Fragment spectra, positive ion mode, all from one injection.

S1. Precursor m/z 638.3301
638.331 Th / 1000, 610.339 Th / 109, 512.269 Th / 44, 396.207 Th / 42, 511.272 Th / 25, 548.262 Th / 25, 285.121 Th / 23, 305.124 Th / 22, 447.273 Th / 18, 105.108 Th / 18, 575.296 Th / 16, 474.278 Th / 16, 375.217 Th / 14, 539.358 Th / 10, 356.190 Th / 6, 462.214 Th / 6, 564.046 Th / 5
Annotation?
No confident match or formula. Eluted at 626 s.

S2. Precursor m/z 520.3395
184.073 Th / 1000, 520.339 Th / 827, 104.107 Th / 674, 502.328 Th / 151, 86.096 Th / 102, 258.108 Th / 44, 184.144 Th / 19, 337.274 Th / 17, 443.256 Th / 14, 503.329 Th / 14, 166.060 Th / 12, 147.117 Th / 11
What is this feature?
LPC 18:2, C26H50NO7P, [M+H]+; lysophosphatidylcholine by its class-specific fragments. Double-bond position and branching are not determined. Eluted at 627 s.
Fragment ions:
m/z 520.339 C26H51NO7P+ (precursor)
m/z 502.328 C26H49NO6P+
m/z 258.108 C8H21NO6P+
m/z 184.073 C5H15NO4P+
m/z 104.107 C5H14NO+
m/z 86.096 C5H12N+

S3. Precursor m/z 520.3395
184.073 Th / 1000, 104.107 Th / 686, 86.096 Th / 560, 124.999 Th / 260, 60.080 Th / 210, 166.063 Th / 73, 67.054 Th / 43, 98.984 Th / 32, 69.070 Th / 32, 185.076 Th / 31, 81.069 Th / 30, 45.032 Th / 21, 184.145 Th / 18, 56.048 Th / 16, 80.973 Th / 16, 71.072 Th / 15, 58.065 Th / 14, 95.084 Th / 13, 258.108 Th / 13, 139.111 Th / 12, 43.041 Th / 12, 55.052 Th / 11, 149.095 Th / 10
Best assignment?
[M+H]+ of LPC 18:2, C26H50NO7P (rule-based lipid annotation). Eluted at 627 s.
Fragment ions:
m/z 184.073 C5H15NO4P+
m/z 166.063 C5H13NO3P+
m/z 124.999 C2H6O4P+
m/z 104.107 C5H14NO+
m/z 86.096 C5H12N+
m/z 67.054 C5H7+
m/z 60.080 C3H10N+

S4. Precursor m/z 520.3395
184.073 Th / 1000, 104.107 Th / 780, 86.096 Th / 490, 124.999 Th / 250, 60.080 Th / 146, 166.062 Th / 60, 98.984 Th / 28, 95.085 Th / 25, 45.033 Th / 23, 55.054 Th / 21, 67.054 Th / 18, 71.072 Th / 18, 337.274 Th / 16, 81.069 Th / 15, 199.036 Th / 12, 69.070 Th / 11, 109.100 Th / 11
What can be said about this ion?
Level 3: LPC 18:2 | C26H50NO7P | [M+H]+. Eluted at 625 s.
Fragment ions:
m/z 184.073 C5H15NO4P+
m/z 166.062 C5H13NO3P+
m/z 124.999 C2H6O4P+
m/z 104.107 C5H14NO+
m/z 86.096 C5H12N+
m/z 60.080 C3H10N+

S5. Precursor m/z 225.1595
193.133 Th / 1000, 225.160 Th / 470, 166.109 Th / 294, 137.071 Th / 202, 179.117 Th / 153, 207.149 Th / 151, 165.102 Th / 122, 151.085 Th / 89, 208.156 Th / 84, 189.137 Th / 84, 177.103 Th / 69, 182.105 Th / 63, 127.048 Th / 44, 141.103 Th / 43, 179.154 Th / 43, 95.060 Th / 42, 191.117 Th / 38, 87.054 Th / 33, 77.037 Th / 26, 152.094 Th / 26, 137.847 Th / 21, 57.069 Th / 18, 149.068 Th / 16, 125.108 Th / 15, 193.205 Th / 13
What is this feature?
Ion formula C12H21N2O2+; adduct and structure open. Likely class: Diazines. Estimated probability 1.00. Eluted at 627 s.
Fragment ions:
m/z 225.160 C12H21N2O2+ (precursor)
m/z 207.149 C12H19N2O+
m/z 193.133 C11H17N2O+
m/z 189.137 C12H17N2+
m/z 179.154 C11H19N2+
m/z 179.117 C10H15N2O+
m/z 166.109 C9H14N2O+•
m/z 165.102 C9H13N2O+
m/z 141.103 C7H13N2O+
m/z 137.071 C7H9N2O+
m/z 95.060 C5H7N2+

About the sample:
Source: Aspergillus section Flavi
Mass spectrometer: Agilent Quadrupole Time-of-Flight LC/MS
Medium: Czapek yeast agar (CYA)
Material: agar culture plugs
Time: 7 days
Extract: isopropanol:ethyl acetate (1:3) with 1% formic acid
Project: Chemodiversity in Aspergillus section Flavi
